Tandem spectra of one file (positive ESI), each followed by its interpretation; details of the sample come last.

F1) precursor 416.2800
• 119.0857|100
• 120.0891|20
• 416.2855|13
The ion is C25H38NO4+. (p = 0.99). RT 345 s.
Peak assignments: 119.0857 = C9H11+

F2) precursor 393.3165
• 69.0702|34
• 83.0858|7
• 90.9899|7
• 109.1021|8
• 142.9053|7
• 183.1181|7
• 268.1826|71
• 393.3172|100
The ion is C28H41O+. (p = 0.91). RT 573 s.
Peak assignments: 393.3172 = C28H41O+ precursor; 268.1826 = C19H24O+•; 109.1021 = C8H13+; 83.0858 = C6H11+; 69.0702 = C5H9+
Structure candidates for C28H40O [M+H]+, most likely first: CC(C)C(C)C=CC(C)C1CC=C2C3=C(CCC21C)C1(C)CCC(=O)C=C1CC3 (in silico), p=10%; not listed, p=90%

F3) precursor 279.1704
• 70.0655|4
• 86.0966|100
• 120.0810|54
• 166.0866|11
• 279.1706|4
The ion is C15H23N2O3+. (p = 1.00). RT 160 s.
Peak assignments: 279.1706 = C15H23N2O3+ precursor; 166.0866 = C9H12NO2+ loss of C6H11NO; 120.0810 = C8H10N+ loss of C7H13NO3; 86.0966 = C5H12N+ loss of C10H11NO3

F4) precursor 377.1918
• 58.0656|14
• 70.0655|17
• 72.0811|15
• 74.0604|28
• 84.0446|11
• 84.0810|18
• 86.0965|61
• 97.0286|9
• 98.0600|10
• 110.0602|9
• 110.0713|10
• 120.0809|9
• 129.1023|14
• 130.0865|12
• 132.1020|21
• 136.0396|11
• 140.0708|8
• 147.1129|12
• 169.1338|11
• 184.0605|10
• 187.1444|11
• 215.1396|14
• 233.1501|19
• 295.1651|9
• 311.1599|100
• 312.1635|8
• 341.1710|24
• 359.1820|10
Tentative composition C16H29N2O8+. (p = 0.72). RT 30 s.
Peak assignments: 359.1820 = C16H27N2O7+ loss of H2O; 341.1710 = C16H25N2O6+ loss of 2 H2O; 311.1599 = C15H23N2O5+ loss of CH6O3; 295.1651 = C15H23N2O4+ loss of CH6O4; 233.1501 = C10H21N2O4+ loss of C6H8O4; 215.1396 = C10H19N2O3+ loss of C6H10O5; 187.1444 = C9H19N2O2+ loss of C7H10O6; 184.0605 = C8H10NO4+ loss of C8H19NO4; 169.1338 = C9H17N2O+; 147.1129 = C6H15N2O2+; 140.0708 = C7H10NO2+; 136.0396 = C7H6NO2+; 132.1020 = C6H14NO2+; 130.0865 = C6H12NO2+; 129.1023 = C6H13N2O+; 120.0809 = C8H10N+; 110.0602 = C6H8NO+; 98.0600 = C5H8NO+; 97.0286 = C5H5O2+; 86.0965 = C5H12N+; 84.0810 = C5H10N+; 84.0446 = C4H6NO+; 74.0604 = C3H8NO+; 72.0811 = C4H10N+; 70.0655 = C4H8N+; 58.0656 = C3H8N+

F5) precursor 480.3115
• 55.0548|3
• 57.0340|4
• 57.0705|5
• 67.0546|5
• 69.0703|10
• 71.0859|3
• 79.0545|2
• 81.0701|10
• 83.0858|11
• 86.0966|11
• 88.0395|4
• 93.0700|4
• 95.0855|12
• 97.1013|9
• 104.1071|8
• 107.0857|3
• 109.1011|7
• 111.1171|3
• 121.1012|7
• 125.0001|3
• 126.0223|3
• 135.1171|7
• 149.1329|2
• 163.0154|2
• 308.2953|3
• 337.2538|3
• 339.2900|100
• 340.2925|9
Likely formula C23H46NO7P ([M+H]+, ion C23H47NO7P+). (p = 0.98). RT 374 s.
Peak assignments: 339.2900 = C21H39O3+ loss of C2H8NO4P; 135.1171 = C10H15+; 121.1012 = C9H13+; 109.1011 = C8H13+; 104.1071 = C5H14NO+; 97.1013 = C7H13+; 95.0855 = C7H11+; 86.0966 = C5H12N+; 83.0858 = C6H11+; 81.0701 = C6H9+; 69.0703 = C5H9+; 67.0546 = C5H7+; 57.0705 = C4H9+

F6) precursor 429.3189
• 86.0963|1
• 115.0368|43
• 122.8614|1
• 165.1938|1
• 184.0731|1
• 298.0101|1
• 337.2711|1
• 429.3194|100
Likely formula C22H46O6 ([M+Na]+, ion C22H46NaO6+). (p = 0.93). RT 408 s.
Peak assignments: 429.3194 = C22H46NaO6+ precursor; 115.0368 = C3H8NaO3+

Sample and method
Organism or sample type: Mus musculus
Mass spectrometer: Q Exactive
Study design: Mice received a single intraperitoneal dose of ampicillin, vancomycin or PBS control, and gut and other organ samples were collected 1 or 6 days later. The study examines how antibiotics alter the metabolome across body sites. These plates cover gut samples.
Extract: methanol-water (1:1)
Method: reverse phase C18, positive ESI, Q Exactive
Material: caecum
Title: ABX 3D Mouse Plates 1-16
Keywords: 3DMouse
MassIVE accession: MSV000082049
